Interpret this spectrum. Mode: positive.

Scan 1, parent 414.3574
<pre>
88.1133 / 0.071 "C5H14N+"
99.0444 / 0.104 "C5H7O2+"
102.1287 / 0.025 "C6H16N+"
354.2106 / 0.007
354.2258 / 0.010
355.2898 / 0.049
356.3562 / 0.010
376.3235 / 0.013
397.3308 / 0.021 "C24H45O4+ (loss of NH3)"
414.3582 / 1.000 "C24H48NO4+ precursor"
</pre>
Ion formula C24H48NO4+; adduct and structure open. Elutes at 2.3 min.

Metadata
Source: Mus musculus
Health: diabetic
Genotype: db/db
Material: kidney
Enos background: +/+
Dataset: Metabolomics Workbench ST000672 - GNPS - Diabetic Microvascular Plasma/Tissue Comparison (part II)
